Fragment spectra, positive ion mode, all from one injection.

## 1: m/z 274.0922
128.1070;831 [C7H14NO+ (loss of C4H2O6)] 139.0390;4406 [C7H7O3+ (loss of C4H9NO4)] 164.0708;1069 [C9H10NO2+ (loss of C2H6O5)] 167.0340;2115 [C8H7O4+ (loss of C3H9NO3)] 168.0656;672 [C8H10NO3+ (loss of C3H6O4)] 186.0761;978 [C8H12NO4+ (loss of C3H4O3)] 192.0655;1273 [C10H10NO3+ (loss of CH6O4)] 204.0868;684 [C8H14NO5+ (loss of C3H2O2)] 210.0762;9999 [C10H12NO4+ (loss of CH2O2 + H2O)] 211.1441;1709 214.0711;1562 [C9H12NO5+ (loss of C2H4O2)] 228.0869;817 [C10H14NO5+ (loss of CH2O2)] 238.0711;2593 [C11H12NO5+ (loss of 2 H2O)] 256.0818;1716 [C11H14NO6+ (loss of H2O)]
Interpretation: C11H16NO7+; most likely C11H15NO7 as [M+H]+. No structure assigned. Class: Carboxylic acids and derivatives. (p = 0.87). Retention 0.9 min.

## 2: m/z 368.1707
117.0700;564 [C9H9+] 206.1178;3759 [C12H16NO2+ (loss of C6H10O5)] 216.1022;962 [C13H14NO2+ (loss of C5H12O5)] 218.1179;1659 [C13H16NO2+ (loss of C5H10O5)] 278.1391;574 [C15H20NO4+ (loss of C3H6O3)] 296.1495;2191 [C15H22NO5+ (loss of C3H4O2)] 304.1545;1781 [C17H22NO4+ (loss of CH2O2 + H2O)] 314.1389;3264 [C18H20NO4+ (loss of 3 H2O)] 322.1652;2180 [C17H24NO5+ (loss of CH2O2)] 332.1496;1025 [C18H22NO5+ (loss of 2 H2O)] 340.1759;799 [C17H26NO6+ (loss of CO)] 350.1602;4768 [C18H24NO6+ (loss of H2O)] 351.1635;701 368.1707;9999 [precursor]
Interpretation: Composition C18H26NO7+; not identified further. (p = 1.00). Retention 1.3 min.

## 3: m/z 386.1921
110.0713;8276 [C5H8N3+] 195.0765;467 [C9H11N2O3+ (loss of C8H17NO4)] 212.1030;3281 [C9H14N3O3+ (loss of C8H14O4)] 230.1137;3215 [C9H16N3O4+ (loss of C8H12O3)] 248.1395;5595 [C13H18N3O2+ (loss of C4H10O5)] 249.1433;525 266.1501;840 [C13H20N3O3+ (loss of C4H8O4)] 276.1344;2131 [C14H18N3O3+ (loss of C3H10O4)] 294.1450;2002 [C14H20N3O4+ (loss of C3H8O3)] 350.1714;9999 [C17H24N3O5+ (loss of 2 H2O)] 351.1748;1245 368.1818;8861 [C17H26N3O6+ (loss of H2O)] 369.1852;1265 386.1926;1728 [precursor]
Interpretation: C17H28N3O7+; most likely C17H27N3O7 as [M+H]+. No structure assigned. (p = 0.99). Retention 1.6 min.

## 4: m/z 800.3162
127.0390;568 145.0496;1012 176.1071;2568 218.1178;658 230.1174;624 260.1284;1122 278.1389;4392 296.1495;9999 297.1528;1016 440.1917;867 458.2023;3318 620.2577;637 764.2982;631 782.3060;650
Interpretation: Unknown. Retention 0.7 min.

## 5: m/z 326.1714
110.0714;4108 [C5H8N3+] 116.0707;2135 [C5H10NO2+] 170.0926;6747 [C7H12N3O2+ (loss of C8H12O3)] 183.1494;9999 [C10H19N2O+ (loss of C5H5NO4)] 184.1528;670 193.0974;532 [C10H13N2O2+ (loss of C5H11NO3)] 211.1443;4111 [C11H19N2O2+ (loss of C4H5NO3)] 229.1549;2524 [C11H21N2O3+ (loss of C4H3NO2)] 248.1396;5576 [C13H18N3O2+ (loss of C2H6O3)] 266.1502;457 [C13H20N3O3+ (loss of C2H4O2)] 276.1346;1766 [C14H18N3O3+ (loss of CH6O2)] 308.1609;8803 [C15H22N3O4+ (loss of H2O)] 309.1640;1116 326.1714;1882 [precursor]
Interpretation: C15H24N3O5+; most likely C15H23N3O5 as [M+H]+. No structure assigned. (p = 0.82). Retention 2.4 min.

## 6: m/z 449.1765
128.0707;3989 [C6H10NO2+] 164.1072;5761 [C10H14NO+] 180.1021;9999 [C10H14NO2+] 182.1178;7973 [C10H16NO2+] 194.1177;2778 [C11H16NO2+] 224.0920;4475 [C11H14NO4+] 243.1342;3442 [C11H19N2O4+] 274.1289;4067 [C12H20NO6+ (loss of C6H9NO5)] 287.1240;2807 [C12H19N2O6+ (loss of C6H10O5)] 289.1549;2927 [C16H21N2O3+ (loss of C2H8O8)] 321.1447;3557 [C16H21N2O5+ (loss of C2H8O6)] 365.1347;8090 [C17H21N2O7+ (loss of CH8O4)] 413.1559;6991 [C18H25N2O9+ (loss of 2 H2O)] 431.1666;7914 [C18H27N2O10+ (loss of H2O)]
Interpretation: C18H29N2O11+; most likely C18H28N2O11 as [M+H]+. No structure assigned. (p = 0.90). Retention 0.7 min.

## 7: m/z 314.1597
117.0699;725 152.1071;792 [C9H14NO+ (loss of C6H10O5)] 164.1072;1629 [C10H14NO+ (loss of C5H10O5)] 176.1071;2088 [C11H14NO+ (loss of C4H10O5)] 218.1178;501 [C13H16NO2+ (loss of C2H8O4)] 225.1601;532 248.1285;706 [C14H18NO3+ (loss of CH6O3)] 260.1282;569 [C15H18NO3+ (loss of 3 H2O)] 268.2022;807 278.1389;5546 [C15H20NO4+ (loss of 2 H2O)] 279.1426;575 296.1495;9999 [C15H22NO5+ (loss of H2O)] 297.1535;1006 314.1593;1535 [precursor]
Interpretation: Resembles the [M+H]+ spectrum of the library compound (CC(CO)NC(C=O)C(O)C(O)C(O)CO, m/z 238.1285); the precursor differs by +C6H4. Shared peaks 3, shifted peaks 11. Ion C15H24NO6+, neutral C15H23NO6. Treat the relationship as a lead only. Retention 1.1 min.

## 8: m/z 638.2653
117.0699;461 [C9H9+] 127.0391;684 [C6H7O3+] 145.0496;734 [C6H9O4+] 152.1072;473 [C9H14NO+] 176.1071;2491 [C11H14NO+] 218.1177;756 [C13H16NO2+] 230.1175;461 [C14H16NO2+] 260.1282;779 [C15H18NO3+] 278.1389;4372 [C15H20NO4+] 296.1495;9999 [C15H22NO5+] 297.1529;1093 380.1705;502 [C19H26NO7+] 458.2026;1160 [C21H32NO10+ (loss of C6H12O6)] 620.2553;1393 [C27H42NO15+ (loss of H2O)]
Interpretation: C27H44NO16+; most likely C27H43NO16 as [M+H]+. No structure assigned. (p = 1.00). Retention 0.7 min.

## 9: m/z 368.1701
109.0285;665 [C6H5O2+] 206.1176;770 [C12H16NO2+ (loss of C6H10O5)] 218.1178;1066 [C13H16NO2+ (loss of C5H10O5)] 304.1543;507 [C17H22NO4+ (loss of CH2O2 + H2O)] 314.1386;607 [C18H20NO4+ (loss of 3 H2O)] 350.1600;9999 [C18H24NO6+ (loss of H2O)] 351.1634;1262 368.1714;439 [precursor]
Interpretation: Formula C18H25NO7 ([M+H]+), rings plus double bonds: 7. No structure assigned. Retention 1.9 min.

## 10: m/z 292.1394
113.0597;443 [C6H9O2+ (loss of C6H13NO5)] 127.0390;1706 [C6H7O3+ (loss of C6H15NO4)] 130.0863;9999 [C6H12NO2+ (loss of C6H10O5)] 145.0497;961 [C6H9O4+ (loss of C6H13NO3)] 154.0863;637 [C8H12NO2+ (loss of C4H10O5)] 228.1233;454 [C11H18NO4+ (loss of CH2O2 + H2O)] 232.1446;1134 249.0847;503 274.1550;538 292.1376;1150 [precursor]
Interpretation: C12H22NO7+; most likely C12H21NO7 as [M+H]+. No structure assigned. (p = 0.85). Retention 1.6 min.

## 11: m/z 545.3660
185.1286;1610 [C9H17N2O2+] 201.1236;2466 [C9H17N2O3+] 227.1393;4394 [C11H19N2O3+] 243.1343;2851 [C11H19N2O4+] 267.1341;508 [C13H19N2O4+] 303.1925;574 [C14H27N2O5+] 303.2394;7294 [C14H31N4O3+] 304.2429;916 319.2343;1078 [C14H31N4O4+] 345.2502;503 [C16H33N4O4+] 361.2451;1044 [C16H33N4O5+ (loss of C9H16N2O2)] 385.2450;1885 [C18H33N4O5+ (loss of C7H16N2O2)] 427.2556;1122 [C20H35N4O6+ (loss of C5H14N2O)] 545.3661;9999 [precursor]
Interpretation: Composition C25H49N6O7+; not identified further. Class: Fatty Acyls. (p = 1.00). Retention 2.1 min.

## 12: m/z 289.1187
115.0868;176 [C5H11N2O+ (loss of C10H6O3)] 116.0707;1193 [C5H10NO2+ (loss of C10H7NO2)] 129.1023;374 144.1021;294 159.0919;2098 [C10H11N2+ (loss of C5H6O4)] 168.1021;467 [C9H14NO2+ (loss of C6H3NO2)] 208.0974;203 [C11H14NO3+ (loss of C4H3NO)] 210.0762;214 [C10H12NO4+ (loss of C5H5N)] 225.1599;495 226.1075;331 253.1549;175 271.1083;188 [C15H15N2O3+ (loss of H2O)] 271.1653;498 289.1185;9999 [precursor]
Interpretation: Best ion formula, uncertain: C15H17N2O4+. (p = 0.56). Retention 1.9 min.

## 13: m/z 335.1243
173.1286;1257 180.0657;1329 [C9H10NO3+ (loss of C7H9NO3)] 189.0871;1398 [C7H13N2O4+ (loss of C9H6O2)] 198.0761;996 [C9H12NO4+ (loss of C7H7NO2)] 226.0711;2047 [C10H12NO5+ (loss of C6H7NO)] 229.0710;873 [C10H13O6+ (loss of C6H6N2)] 257.0923;7118 [C14H13N2O3+ (loss of C2H6O3)] 258.0960;683 281.0926;606 [C16H13N2O3+ (loss of 3 H2O)] 287.1028;821 [C15H15N2O4+ (loss of CH4O2)] 299.1030;1666 [C16H15N2O4+ (loss of 2 H2O)] 317.1135;5200 [C16H17N2O5+ (loss of H2O)] 318.1179;1389 335.1240;9999 [precursor]
Interpretation: C16H19N2O6+; most likely C16H18N2O6 as [M+H]+. No structure assigned. (p = 0.72). Retention 0.6 min.

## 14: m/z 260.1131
103.0390;1831 [C4H7O3+ (loss of C7H11NO3)] 112.0758;668 [C6H10NO+ (loss of C5H8O5)] 115.0391;646 [C5H7O3+ (loss of C6H11NO3)] 132.1020;1268 [C6H14NO2+ (loss of C5H4O4)] 140.0706;9462 [C7H10NO2+ (loss of C4H8O4)] 146.0813;1969 [C6H12NO3+ (loss of C5H6O3)] 156.1021;834 [C8H14NO2+ (loss of C3H4O4)] 168.0657;1011 [C8H10NO3+ (loss of C3H8O3)] 186.0762;1138 [C8H12NO4+ (loss of C3H6O2)] 189.0759;812 [C8H13O5+ (loss of C3H5NO)] 197.1285;1903 242.1026;1329 [C11H16NO5+ (loss of H2O)] 243.1341;1040 260.1133;9999 [precursor]
Interpretation: Composition C11H18NO6+; not identified further. (p = 1.00). Retention 0.7 min.

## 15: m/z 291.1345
182.1177;1549 [C10H16NO2+ (loss of C5H3NO2)] 185.1076;487 [C12H13N2+ (loss of C3H6O4)] 201.1024;703 [C12H13N2O+ (loss of C3H6O3)] 211.0868;589 [C13H11N2O+ (loss of C2H8O3)] 213.1024;9999 [C13H13N2O+ (loss of C2H6O3)] 214.1059;857 227.1181;1056 [C14H15N2O+ (loss of CH2O2 + H2O)] 228.1231;1870 237.1024;1417 [C15H13N2O+ (loss of 3 H2O)] 255.1130;6205 [C15H15N2O2+ (loss of 2 H2O)] 256.1165;646 273.1236;4699 [C15H17N2O3+ (loss of H2O)] 274.1273;535 291.1341;9818 [precursor]
Interpretation: C15H19N2O4+; most likely C15H18N2O4 as [M+H]+. No structure assigned. (p = 0.94). Retention 2.6 min.

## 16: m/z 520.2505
112.0758;8422 [C6H10NO+] 183.1493;4470 [C10H19N2O+] 211.1443;4926 [C11H19N2O2+] 225.1600;9999 [C12H21N2O2+] 232.1181;1957 [C10H18NO5+] 235.1443;4448 [C13H19N2O2+] 253.1548;4587 [C13H21N2O3+] 261.1449;2529 [C11H21N2O5+] 309.1811;3039 [C16H25N2O4+] 358.1976;5527 [C16H28N3O6+ (loss of C6H10O5)] 400.2082;3913 [C18H30N3O7+ (loss of C4H8O4)] 436.2083;4697 [C21H30N3O7+ (loss of CH8O4)] 466.2191;1957 [C22H32N3O8+ (loss of 3 H2O)] 484.2295;8539 [C22H34N3O9+ (loss of 2 H2O)]
Interpretation: C22H38N3O11+; most likely C22H37N3O11 as [M+H]+. No structure assigned. (p = 0.97). Retention 2.3 min.

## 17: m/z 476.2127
152.1071;721 [C9H14NO+] 176.1071;2318 [C11H14NO+] 218.1178;710 [C13H16NO2+] 278.1389;3039 [C15H20NO4+ (loss of C6H14O7)] 296.1495;6767 [C15H22NO5+ (loss of C6H12O6)] 297.1530;854 320.1494;2439 338.1599;1711 [C17H24NO6+ (loss of C4H10O5)] 380.1706;657 [C19H26NO7+ (loss of C2H8O4)] 422.1812;3711 [C21H28NO8+ (loss of 3 H2O)] 440.1918;9999 [C21H30NO9+ (loss of 2 H2O)] 441.1947;1789 458.2024;7114 [C21H32NO10+ (loss of H2O)] 459.2054;1442
Interpretation: C21H34NO11+; most likely C21H33NO11 as [M+H]+. No structure assigned. (p = 0.97). Retention 0.6 min.

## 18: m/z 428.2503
129.1023;5345 [C6H13N2O+] 169.1336;8065 [C9H17N2O+] 197.1285;6305 [C10H17N2O2+] 254.1501;5381 [C12H20N3O3+ (loss of C7H14N2O3)] 267.1339;2212 [C13H19N2O4+ (loss of C6H15N3O2)] 272.1606;9999 [C12H22N3O4+ (loss of C7H12N2O2)] 285.1447;5848 [C13H21N2O5+ (loss of C6H13N3O)] 295.1291;3324 [C14H19N2O5+ (loss of C5H15N3O)] 313.1395;2220 [C14H21N2O6+ (loss of C5H13N3)] 325.2238;3615 [C16H29N4O3+ (loss of C3H5NO3)] 329.1822;3141 [C14H25N4O5+ (loss of C5H9NO)] 364.1873;2041 [C18H26N3O5+ (loss of CH8N2O)] 382.1978;4891 [C18H28N3O6+ (loss of CH6N2)] 428.2492;5766 [precursor]
Interpretation: C19H34N5O6+; most likely C19H33N5O6 as [M+H]+. No structure assigned. Class: Polypeptides. (p = 0.97). Retention 1.4 min.
Possible structures for C19H33N5O6 [M+H]+ (probability): CC(C)C(N)C(=O)NCC(=O)N1CCCC1C(=O)NC(C(=O)NCC(=O)O)C(C)C (in silico) (0.16); CC(C)C(N)C(=O)N1CCCC1C(=O)NCC(=O)NC(C(=O)NCC(=O)O)C(C)C (0.05); none of these (0.79)

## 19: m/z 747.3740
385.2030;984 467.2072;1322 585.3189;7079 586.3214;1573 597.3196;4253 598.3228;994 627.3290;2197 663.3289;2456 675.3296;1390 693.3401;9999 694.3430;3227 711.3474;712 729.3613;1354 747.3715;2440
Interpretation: Unassigned. Retention 0.8 min.

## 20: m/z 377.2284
129.1023;6269 [C6H13N2O+] 130.0864;1698 [C6H12NO2+] 204.1233;1532 [C9H18NO4+ (loss of C8H15NO3)] 221.1498;1562 [C9H21N2O4+ (loss of C8H12O3)] 221.1649;1247 230.1389;996 [C11H20NO4+ (loss of C6H13NO3)] 238.1074;1276 239.1756;8759 [C13H23N2O2+ (loss of C4H10O5)] 267.1706;9999 [C14H23N2O3+ (loss of C3H10O4)] 268.1739;1024 285.1811;7616 [C14H25N2O4+ (loss of C3H8O3)] 286.1844;910 359.2181;3061 [C17H31N2O6+ (loss of H2O)] 377.2292;2759 [precursor]
Interpretation: C17H33N2O7+; most likely C17H32N2O7 as [M+H]+. No structure assigned. (p = 0.84). Retention 2.0 min.

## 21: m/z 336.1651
144.0657;836 [C6H10NO3+ (loss of C8H16O5)] 156.1021;9999 [C8H14NO2+ (loss of C6H12O6)] 157.0861;560 [C8H13O3+ (loss of C6H13NO5)] 157.1054;503 174.1126;1520 [C8H16NO3+ (loss of C6H10O5)] 198.1126;1548 [C10H16NO3+ (loss of C4H10O5)]
Interpretation: Composition C14H26NO8+; not identified further. (p = 1.00). Retention 1.8 min.

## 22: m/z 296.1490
117.0699;2129 [C9H9+ (loss of C6H13NO5)] 134.0965;736 [C9H12N+ (loss of C6H10O5)] 152.1071;1263 [C9H14NO+ (loss of C6H8O4)] 164.1071;1105 [C10H14NO+ (loss of C5H8O4)] 176.1071;4582 [C11H14NO+ (loss of C4H8O4)] 177.1103;375 188.1070;373 [C12H14NO+ (loss of C3H8O4)] 216.1021;449 [C13H14NO2+ (loss of C2H8O3)] 218.1178;1026 [C13H16NO2+ (loss of C2H6O3)] 248.1283;1267 [C14H18NO3+ (loss of CH4O2)] 260.1281;987 [C15H18NO3+ (loss of 2 H2O)] 278.1388;6713 [C15H20NO4+ (loss of H2O)] 279.1425;776 296.1494;9999 [precursor]
Interpretation: Composition C15H22NO5+; not identified further. (p = 1.00). Retention 0.8 min.

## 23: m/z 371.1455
102.0551;1882 [C4H8NO2+] 116.0707;1505 [C5H10NO2+] 130.0500;2119 [C5H8NO3+] 148.0605;6274 [C5H10NO4+] 182.1177;947 [C10H16NO2+ (loss of C6H7NO6)] 197.1286;4846 [C10H17N2O2+ (loss of C6H6O6)] 200.1282;1589 [C10H18NO3+ (loss of C6H5NO5)] 210.0763;2496 [C10H12NO4+ (loss of C6H11NO4)] 225.1236;831 [C11H17N2O3+ (loss of C5H6O5)] 228.0869;4284 [C10H14NO5+ (loss of C6H9NO3)] 253.1184;820 [C12H17N2O4+ (loss of C4H6O4)] 256.0818;9999 [C11H14NO6+ (loss of C5H9NO2)] 325.1397;6821 [C15H21N2O6+ (loss of CH2O2)] 371.1455;1763 [precursor]
Interpretation: C16H23N2O8+; most likely C16H22N2O8 as [M+H]+. No structure assigned. Class: Carboxylic acids and derivatives. (p = 0.98). Retention 1.8 min.

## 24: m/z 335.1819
120.0808;804 [C8H10N+] 128.1070;4558 [C7H14NO+] 132.0656;2160 [C5H10NO3+] 156.1021;3886 [C8H14NO2+ (loss of C6H13NO5)] 177.1024;947 [C10H13N2O+ (loss of C4H14O6)] 188.1284;954 [C9H18NO3+ (loss of C5H9NO4)] 189.0870;1198 [C7H13N2O4+ (loss of C7H14O3)] 206.1390;760 [C9H20NO4+ (loss of C5H7NO3)] 215.1393;1976 [C10H19N2O3+ (loss of C4H8O4)] 230.1389;9999 [C11H20NO4+ (loss of C3H7NO3)] 231.1425;766 271.1653;953 [C13H23N2O4+ (loss of CH2O2 + H2O)] 317.1709;2724 [C14H25N2O6+ (loss of H2O)] 335.1816;1776 [precursor]
Interpretation: C14H27N2O7+; most likely C14H26N2O7 as [M+H]+. No structure assigned. (p = 0.91). Retention 1.4 min.

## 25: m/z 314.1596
117.0698;723 [C9H9+ (loss of C6H15NO6)] 152.1070;714 [C9H14NO+ (loss of C6H10O5)] 164.1070;404 [C10H14NO+ (loss of C5H10O5)] 176.1070;2196 [C11H14NO+ (loss of C4H10O5)] 218.1176;513 [C13H16NO2+ (loss of C2H8O4)] 248.1282;845 [C14H18NO3+ (loss of CH6O3)] 260.1282;589 [C15H18NO3+ (loss of 3 H2O)] 278.1387;5932 [C15H20NO4+ (loss of 2 H2O)] 279.1422;529 296.1493;9999 [C15H22NO5+ (loss of H2O)] 297.1526;912 314.1596;795 [precursor]
Interpretation: C15H24NO6+; most likely C15H23NO6 as [M+H]+. No structure assigned. (p = 1.00). Retention 0.7 min.

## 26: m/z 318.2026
156.1021;448 [C8H14NO2+ (loss of C6H14N2O3)] 159.1130;1839 [C7H15N2O2+ (loss of C7H13NO3)] 173.1286;9999 [C8H17N2O2+ (loss of C6H11NO3)] 174.1320;568 187.1079;426 201.1235;1678
Interpretation: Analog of Leucylvaline (CC(C)CC(N)C(=O)NC(C(=O)O)C(C)C); mass difference +87.0320, +C3H5NO2. 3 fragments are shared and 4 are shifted. Likely C14H27N3O5, observed as [M+H]+. The link is tentative. Retention 1.9 min.

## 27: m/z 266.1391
120.0809;898 [C8H10N+ (loss of C6H10O4)] 128.0707;975 [C6H10NO2+ (loss of C8H10O2)] 134.0965;906 [C9H12N+ (loss of C5H8O4)] 149.0837;909 [C9H11NO+•] 166.0865;1871 [C9H12NO2+ (loss of C5H8O2)] 176.1072;810 [C11H14NO+ (loss of C3H6O3)] 176.1435;5615 [C12H18N+ (loss of C2H2O4)] 202.1227;857 [C13H16NO+ (loss of CH2O2 + H2O)] 204.1385;2644 [C13H18NO+ (loss of CH2O3)] 220.1083;1036 220.1334;1748 [C13H18NO2+ (loss of CH2O2)] 222.1491;4111 [C13H20NO2+ (loss of CO2)] 248.1283;906 [C14H18NO3+ (loss of H2O)] 266.1389;9999 [precursor]
Interpretation: Composition C14H20NO4+; not identified further. (p = 1.00). Retention 1.9 min.

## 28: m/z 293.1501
123.0442;958 [C7H7O2+ (loss of C8H14N2O2)] 127.0391;550 [C6H7O3+ (loss of C9H14N2O)] 130.0864;1794 [C6H12NO2+ (loss of C9H9NO2)] 152.0708;9999 [C8H10NO2+ (loss of C7H11NO2)] 153.0741;567 171.1129;2949 [C8H15N2O2+ (loss of C7H6O2)] 188.0707;953 [C11H10NO2+ (loss of C4H11NO2)] 220.1335;1682 [C13H18NO2+ (loss of C2H3NO2)] 230.1390;4257 248.1282;893 [C14H18NO3+ (loss of CH3NO)] 248.1399;1056 265.1549;4436 [C14H21N2O3+ (loss of CO)] 275.1393;801 [C15H19N2O3+ (loss of H2O)] 293.1500;5185 [precursor]
Interpretation: C15H21N2O4+; most likely C15H20N2O4 as [M+H]+. No structure assigned. (p = 0.94). Retention 1.7 min.
Possible structures for C15H20N2O4 [M+H]+ (probability): CC(C)CC1NC(=O)C(Cc2ccc(O)c(O)c2)NC1=O (in silico) (0.21); none of these (0.79)

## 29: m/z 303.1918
116.0707;535 [C5H10NO2+ (loss of C9H17NO3)] 129.1023;4516 [C6H13N2O+ (loss of C8H14O4)] 130.0863;3825 [C6H12NO2+ (loss of C8H15NO3)] 144.1021;1011 [C7H14NO2+ (loss of C7H13NO3)] 147.1129;5034 [C6H15N2O2+ (loss of C8H12O3)] 188.0819;1754 212.0919;2986 249.1600;715 [C14H21N2O2+ (loss of 3 H2O)] 263.1372;553 267.1705;9999 [C14H23N2O3+ (loss of 2 H2O)] 268.1737;907 285.1812;705 [C14H25N2O4+ (loss of H2O)] 286.1291;1158 303.1917;6821 [precursor]
Interpretation: C14H27N2O5+; most likely C14H26N2O5 as [M+H]+. No structure assigned. Class: Carboxylic acids and derivatives. (p = 0.98). Retention 1.7 min.

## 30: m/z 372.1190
108.0557;2212 [C5H6N3+] 116.0708;1422 [C5H10NO2+] 132.1020;2236 154.0613;9999 [C6H8N3O2+] 213.1235;2380 236.1184;1289 [C15H14N3+ (loss of C3H4O6)] 238.1075;1634 264.1133;5810 [C16H14N3O+ (loss of C2H4O5)] 266.1290;2707 [C16H16N3O+ (loss of C2H2O5)] 282.1239;5248 [C16H16N3O2+ (loss of C2H2O4)] 292.1082;9320 [C17H14N3O2+ (loss of CH4O4)] 309.1441;1618 310.1188;8676 [C17H16N3O3+ (loss of CH2O3)] 327.1551;2585
Interpretation: C18H18N3O6+; most likely C18H17N3O6 as [M+H]+. No structure assigned. (p = 0.74). Retention 2.4 min.

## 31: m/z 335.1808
120.0808;1182 [C8H10N+] 128.1071;4531 [C7H14NO+] 132.0656;1254 [C5H10NO3+] 156.1021;5385 [C8H14NO2+ (loss of C6H13NO5)] 187.1442;1210 [C9H19N2O2+ (loss of C5H8O5)] 188.1284;908 [C9H18NO3+ (loss of C5H9NO4)] 189.0871;6323 [C7H13N2O4+ (loss of C7H14O3)] 215.1393;2673 [C10H19N2O3+ (loss of C4H8O4)] 216.0997;1384 230.1389;9999 [C11H20NO4+ (loss of C3H7NO3)] 243.1342;777 [C11H19N2O4+ (loss of C3H8O3)] 271.1652;1005 [C13H23N2O4+ (loss of CH2O2 + H2O)] 317.1711;2408 [C14H25N2O6+ (loss of H2O)] 335.1817;1708 [precursor]
Interpretation: C14H27N2O7+; most likely C14H26N2O7 as [M+H]+. No structure assigned. (p = 0.90). Retention 0.9 min.

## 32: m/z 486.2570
129.1022;1141 [C6H13N2O+] 132.0657;1950 [C5H10NO3+] 157.0975;904 [C7H13N2O2+] 171.0766;1761 [C7H11N2O3+] 185.0923;1616 [C8H13N2O3+] 242.0661;1117 [C10H12NO6+] 242.1137;4299 [C10H16N3O4+] 245.1140;940 [C10H17N2O5+] 284.1608;5112 [C13H22N3O4+] 327.2029;9999 328.2059;1108 355.1979;6205 [C16H27N4O5+ (loss of C5H9NO3)] 356.2013;884 442.2774;1787
Interpretation: C21H36N5O8+; most likely C21H35N5O8 as [M+H]+. No structure assigned. Class: Carboxylic acids and derivatives. (p = 0.96). Retention 1.5 min.

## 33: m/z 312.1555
110.0714;9999 [C5H8N3+] 156.0770;6303 [C6H10N3O2+ (loss of C8H12O3)] 169.1337;1492 197.1285;818 238.1077;420 248.1396;1711 [C13H18N3O2+ (loss of CH2O2 + H2O)] 266.1501;2059 [C13H20N3O3+ (loss of CH2O2)] 276.1346;417 [C14H18N3O3+ (loss of 2 H2O)] 294.1451;3801 [C14H20N3O4+ (loss of H2O)] 295.1488;466 312.1569;1999 [precursor]
Interpretation: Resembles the [M+H]+ spectrum of 3-hydroxybutyroyl histidine (CC(O)CC(=O)NC(Cc1c[nH]cn1)C(=O)O, m/z 242.1135); the precursor differs by +C4H6O. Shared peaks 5, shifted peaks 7. So [M+H]+ of C14H21N3O5. The formula is firmer than the structure. Retention 1.6 min.

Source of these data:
Source: Actinobacteria bacterium OK006
Mass spectrometer: Q Exactive
Study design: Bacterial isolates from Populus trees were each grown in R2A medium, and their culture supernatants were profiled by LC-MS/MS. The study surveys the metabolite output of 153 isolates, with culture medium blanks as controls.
This injection: material: culture supernatant; medium: R2A; strain: Actinobacteria bacterium OK006; method: C18 reverse phase, positive mode, Q Exactive; extract: methanol-water (1:1)
Title: Populus trees 153 microbial isolates
